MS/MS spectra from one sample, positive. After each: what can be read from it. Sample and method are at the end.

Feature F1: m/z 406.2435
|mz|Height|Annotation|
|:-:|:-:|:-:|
|81.0706|208|C6H9+|
|84.0450|91||
|85.0291|153|C4H5O2+|
|87.0447|115|C4H7O2+|
|93.0705|229|C7H9+|
|105.0705|100|C8H9+|
|107.0859|143|C8H11+|
|116.0169|76||
|121.1015|365|C9H13+|
|123.1171|574|C9H15+|
|133.1013|87|C10H13+|
|147.1172|116|C11H15+|
|149.0963|210|C10H13O+|
|151.1118|302|C10H15O+|
|165.1276|124|C11H17O+|
|167.0703|88|C9H11O3+|
|167.1068|688|C10H15O2+|
|173.1328|72|C13H17+|
|209.1539|214|C13H21O2+|
|227.0916|129||
|227.1642|999|C13H23O3+|
|259.1112|287||
What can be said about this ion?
C19H36NO8+; most likely C19H32O8 as [M+NH4]+. No structure assigned. Energy setting: 27.5.

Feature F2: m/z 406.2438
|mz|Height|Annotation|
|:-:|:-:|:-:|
|79.0548|302|C6H7+|
|81.0706|705|C6H9+|
|85.0291|356|C4H5O2+|
|86.0970|284||
|91.0549|265|C7H7+|
|93.0704|495|C7H9+|
|95.0860|435|C7H11+|
|105.0704|367|C8H9+|
|107.0862|499|C8H11+|
|109.1013|258|C8H13+|
|121.1011|376|C9H13+|
|123.1175|300|C9H15+|
|133.1018|294|C10H13+|
|135.1169|764|C10H15+|
|137.0233|353|C7H5O3+|
|137.1323|271|C10H17+|
|139.0389|300|C7H7O3+|
|162.1276|389|C11H16N+|
|163.1479|341|C12H19+|
|209.1544|999|C13H21O2+|
|259.1115|524||
|292.1550|436|C16H22NO4+|
Annotation?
Ion formula C19H36NO8+; adduct and structure open. Energy setting: 27.5.

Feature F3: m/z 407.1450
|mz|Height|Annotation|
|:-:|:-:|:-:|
|85.0291|131|C4H5O2+|
|227.0823|88|C13H11N2O2+|
|241.0978|131|C14H13N2O2+|
|255.1123|83|C15H15N2O2+|
|269.0925|169|C15H13N2O3+|
|271.1080|96|C15H15N2O3+|
|279.0768|88|C16H11N2O3+|
|283.1079|132|C16H15N2O3+|
|297.0873|225|C16H13N2O4+|
|299.1031|85|C16H15N2O4+|
|301.1179|96|C16H17N2O4+|
|311.1028|93|C17H15N2O4+|
|315.0980|98|C16H15N2O5+|
|317.1134|153|C16H17N2O5+|
|329.1129|85|C17H17N2O5+|
|333.1091|89|C16H17N2O6+|
|339.0973|150|C18H15N2O5+|
|345.1082|182|C17H17N2O6+|
|371.1231|94||
|375.1192|89|C18H19N2O7+|
|389.1344|790|C19H21N2O7+|
|407.1441|999|C19H23N2O8+ precursor|
What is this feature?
C19H23N2O8+; most likely C19H22N2O8 as [M+H]+. No structure assigned. Energy setting: 27.5.

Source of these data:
Source given for the study: Biancaea decapetala
MS platform: Q Exactive
Title: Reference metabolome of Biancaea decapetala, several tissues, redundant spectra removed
